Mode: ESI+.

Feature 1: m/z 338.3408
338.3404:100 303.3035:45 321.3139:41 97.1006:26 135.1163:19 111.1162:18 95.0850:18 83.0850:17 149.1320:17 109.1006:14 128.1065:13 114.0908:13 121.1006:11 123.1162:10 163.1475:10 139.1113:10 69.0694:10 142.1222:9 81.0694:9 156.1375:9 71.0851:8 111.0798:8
C22H43NO, seen as [M+H]+: FA 22:1 amide. RT 695 s.
Peak assignments: 338.3404: C22H44NO+ (precursor); 321.3139: C22H41O+ (loss of NH3); 303.3035: C22H39+ (loss of H2O + NH3); 163.1475: C12H19+; 156.1375: C9H18NO+; 149.1320: C11H17+; 142.1222: C8H16NO+; 139.1113: C9H15O+; 135.1163: C10H15+; 128.1065: C7H14NO+; 123.1162: C9H15+; 121.1006: C9H13+; 114.0908: C6H12NO+; 111.1162: C8H15+; 111.0798: C7H11O+; 109.1006: C8H13+; 97.1006: C7H13+; 95.0850: C7H11+; 83.0850: C6H11+; 81.0694: C6H9+

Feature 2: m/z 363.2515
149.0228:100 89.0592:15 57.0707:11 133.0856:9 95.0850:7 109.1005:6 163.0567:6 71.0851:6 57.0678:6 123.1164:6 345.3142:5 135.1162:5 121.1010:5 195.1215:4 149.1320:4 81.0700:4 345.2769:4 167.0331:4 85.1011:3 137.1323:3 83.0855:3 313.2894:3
Likely formula C22H34O4 ([M+H]+, ion C22H35O4+). Estimated probability 0.92. RT 655 s.
Peak assignments: 149.1320: C11H17+; 149.0228: C8H5O3+; 135.1162: C10H15+; 123.1164: C9H15+; 121.1010: C9H13+; 109.1005: C8H13+; 95.0850: C7H11+; 81.0700: C6H9+; 71.0851: C5H11+
Possible structures for C22H34O4 [M+H]+ (probability): Diisoheptyl phthalate, CC(C)CCCCOC(=O)c1ccccc1C(=O)OCCCCC(C)C, p=0.20; Diheptyl phthalate, CCCCCCCOC(=O)c1ccccc1C(=O)OCCCCCCC, p=0.20; bis(2,4-dimethylpentan-3-yl) benzene-1,2-dicarboxylate, CC(C)C(OC(=O)c1ccccc1C(=O)OC(C(C)C)C(C)C)C(C)C, p=0.05; other, p=0.55

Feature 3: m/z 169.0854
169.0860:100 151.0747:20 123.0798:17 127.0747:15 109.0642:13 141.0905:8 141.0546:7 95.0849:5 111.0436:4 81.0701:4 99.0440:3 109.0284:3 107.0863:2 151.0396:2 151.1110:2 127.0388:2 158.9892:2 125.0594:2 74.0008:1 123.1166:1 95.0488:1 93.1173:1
Composition C9H13O3+; not identified further. Estimated probability 1.00. RT 878 s.
Peak assignments: 169.0860: C9H13O3+ (precursor); 151.0747: C9H11O2+ (loss of H2O); 141.0905: C8H13O2+ (loss of CO); 141.0546: C7H9O3+ (loss of C2H4); 127.0747: C7H11O2+ (loss of C2H2O); 127.0388: C6H7O3+ (loss of C3H6); 125.0594: C7H9O2+ (loss of C2H4O); 123.0798: C8H11O+ (loss of CH2O2); 111.0436: C6H7O2+ (loss of C3H6O); 109.0642: C7H9O+ (loss of C2H4O2); 109.0284: C6H5O2+ (loss of C3H8O); 99.0440: C5H7O2+ (loss of C4H6O); 95.0849: C7H11+ (loss of C2H2O3); 95.0488: C6H7O+ (loss of C3H6O2); 81.0701: C6H9+ (loss of C3H4O3)

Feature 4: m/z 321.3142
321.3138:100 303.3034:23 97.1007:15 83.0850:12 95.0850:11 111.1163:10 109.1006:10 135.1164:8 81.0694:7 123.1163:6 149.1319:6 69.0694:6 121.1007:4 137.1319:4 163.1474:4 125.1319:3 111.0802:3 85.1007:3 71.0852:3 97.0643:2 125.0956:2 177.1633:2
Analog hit: FA 18:1 | [M+H-H2O]+ | delta +56.0626 | +C4H8. (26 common, 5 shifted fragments) That gives C22H41O+. Probably C4H8 more (longer chain); the site is not known. Treat the relationship as a lead only. Possibly an in-source product of scan 1. RT 691 s.
Peak assignments: 321.3138: C22H41O+ (precursor); 303.3034: C22H39+ (loss of H2O); 177.1633: C13H21+; 163.1474: C12H19+; 149.1319: C11H17+; 137.1319: C10H17+; 135.1164: C10H15+; 125.1319: C9H17+; 125.0956: C8H13O+; 123.1163: C9H15+; 121.1007: C9H13+; 111.1163: C8H15+; 111.0802: C7H11O+; 109.1006: C8H13+; 97.1007: C7H13+; 97.0643: C6H9O+; 95.0850: C7H11+; 85.1007: C6H13+; 83.0850: C6H11+; 81.0694: C6H9+; 71.0852: C5H11+; 69.0694: C5H9+

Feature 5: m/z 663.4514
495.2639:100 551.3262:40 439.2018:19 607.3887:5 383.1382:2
Tris(2,4-di-tert-butylphenyl)phosphate, C42H63O4P, [M+H]+, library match (level 2). SMILES CC(C)(C)c1ccc(OP(=O)(Oc2ccc(C(C)(C)C)cc2C(C)(C)C)Oc2ccc(C(C)(C)C)cc2C(C)(C)C)c(C(C)(C)C)c1. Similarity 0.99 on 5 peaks. RT 662 s.
Peak assignments: 607.3887: C38H56O4P+ (loss of C4H8); 551.3262: C34H48O4P+; 495.2639: C30H40O4P+; 439.2018: C26H32O4P+; 383.1382: C22H24O4P+

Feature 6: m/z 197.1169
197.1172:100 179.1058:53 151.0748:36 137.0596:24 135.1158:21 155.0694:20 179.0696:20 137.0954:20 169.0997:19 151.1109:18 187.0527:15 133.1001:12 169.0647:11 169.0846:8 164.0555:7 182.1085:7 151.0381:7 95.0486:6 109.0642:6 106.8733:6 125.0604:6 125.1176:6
Composition C11H17O3+; not identified further. Estimated probability 1.00. RT 947 s.
Peak assignments: 197.1172: C11H17O3+ (precursor); 179.1058: C11H15O2+ (loss of H2O); 169.0846: C9H13O3+ (loss of C2H4); 155.0694: C8H11O3+ (loss of C3H6); 151.1109: C10H15O+ (loss of CH2O2); 151.0748: C9H11O2+ (loss of C2H6O); 137.0954: C9H13O+ (loss of C2H4O2); 137.0596: C8H9O2+ (loss of C3H8O); 135.1158: C10H15+ (loss of CH2O3); 133.1001: C10H13+ (loss of CH2O2 + H2O); 109.0642: C7H9O+ (loss of C4H8O2); 95.0486: C6H7O+

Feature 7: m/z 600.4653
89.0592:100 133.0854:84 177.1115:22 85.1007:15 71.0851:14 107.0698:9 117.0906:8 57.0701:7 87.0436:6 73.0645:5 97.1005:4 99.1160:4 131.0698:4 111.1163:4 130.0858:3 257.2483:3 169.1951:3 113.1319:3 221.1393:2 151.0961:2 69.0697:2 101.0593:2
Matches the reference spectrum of Polidocanol. Formula C30H62O10, ion [M+NH4]+, structure CCCCCCCCCCCCOCCOCCOCCOCCOCCOCCOCCOCCOCCO. The spectrum does not place double bonds or branches. Compound class: Organooxygen compounds. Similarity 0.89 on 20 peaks. RT 658 s.
Peak assignments: 177.1115: C8H17O4+; 169.1951: C12H25+; 133.0854: C6H13O3+; 131.0698: C6H11O3+; 117.0906: C6H13O2+; 113.1319: C8H17+; 111.1163: C8H15+; 107.0698: C4H11O3+; 99.1160: C7H15+; 97.1005: C7H13+; 89.0592: C4H9O2+; 87.0436: C4H7O2+; 85.1007: C6H13+; 73.0645: C4H9O+; 71.0851: C5H11+; 69.0697: C5H9+; 57.0701: C4H9+

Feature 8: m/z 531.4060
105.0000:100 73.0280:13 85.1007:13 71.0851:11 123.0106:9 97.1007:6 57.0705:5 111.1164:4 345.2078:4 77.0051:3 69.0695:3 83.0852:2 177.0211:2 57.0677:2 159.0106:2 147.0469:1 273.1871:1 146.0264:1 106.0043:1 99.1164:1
Level 3: C30H58O5S | [M+H]+ | CCCCCCCCCCCCOC(=O)CCSCCC(=O)OCCCCCCC(O)CCCCC or isomer Chain isomers are possible. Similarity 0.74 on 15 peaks. RT 736 s.
Peak assignments: 345.2078: C18H33O4S+; 273.1871: C15H29O2S+; 177.0211: C6H9O4S+; 159.0106: C6H7O3S+; 123.0106: C3H7O3S+; 111.1164: C8H15+; 105.0000: C3H5O2S+; 99.1164: C7H15+; 97.1007: C7H13+; 85.1007: C6H13+; 83.0852: C6H11+; 77.0051: C2H5OS+; 73.0280: C3H5O2+; 71.0851: C5H11+

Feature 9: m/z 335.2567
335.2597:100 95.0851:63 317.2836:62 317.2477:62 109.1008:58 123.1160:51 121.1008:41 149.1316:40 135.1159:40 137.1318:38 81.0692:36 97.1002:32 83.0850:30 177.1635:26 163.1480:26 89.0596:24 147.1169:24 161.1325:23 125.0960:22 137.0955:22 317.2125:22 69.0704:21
Composition C21H35O3+; not identified further. Estimated probability 1.00. RT 649 s.
Peak assignments: 335.2597: C21H35O3+ (precursor); 177.1635: C13H21+; 163.1480: C12H19+; 161.1325: C12H17+; 149.1316: C11H17+; 147.1169: C11H15+; 137.1318: C10H17+; 137.0955: C9H13O+; 135.1159: C10H15+; 125.0960: C8H13O+; 123.1160: C9H15+; 121.1008: C9H13+; 109.1008: C8H13+; 97.1002: C7H13+; 95.0851: C7H11+; 83.0850: C6H11+; 81.0692: C6H9+; 69.0704: C5H9+

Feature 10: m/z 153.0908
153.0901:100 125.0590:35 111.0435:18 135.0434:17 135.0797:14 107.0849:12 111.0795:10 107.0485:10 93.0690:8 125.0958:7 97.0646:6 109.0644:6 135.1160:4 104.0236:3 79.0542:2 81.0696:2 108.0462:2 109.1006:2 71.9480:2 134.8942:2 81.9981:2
Composition C9H13O2+; not identified further. Estimated probability 1.00. RT 949 s.
Peak assignments: 153.0901: C9H13O2+ (precursor); 135.0797: C9H11O+ (loss of H2O); 125.0958: C8H13O+ (loss of CO); 125.0590: C7H9O2+ (loss of C2H4); 111.0795: C7H11O+ (loss of C2H2O); 111.0435: C6H7O2+ (loss of C3H6); 109.1006: C8H13+ (loss of CO2); 109.0644: C7H9O+ (loss of C2H4O); 107.0849: C8H11+ (loss of CH2O2); 107.0485: C7H7O+ (loss of C2H6O); 97.0646: C6H9O+ (loss of C3H4O); 93.0690: C7H9+ (loss of C2H4O2); 81.0696: C6H9+ (loss of C3H4O2); 79.0542: C6H7+ (loss of C3H6O2)

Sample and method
Source given for the study: environmental samples
MS platform: LTQ Orbitrap Elite
This injection: material: sea spray aerosol on filter
Study: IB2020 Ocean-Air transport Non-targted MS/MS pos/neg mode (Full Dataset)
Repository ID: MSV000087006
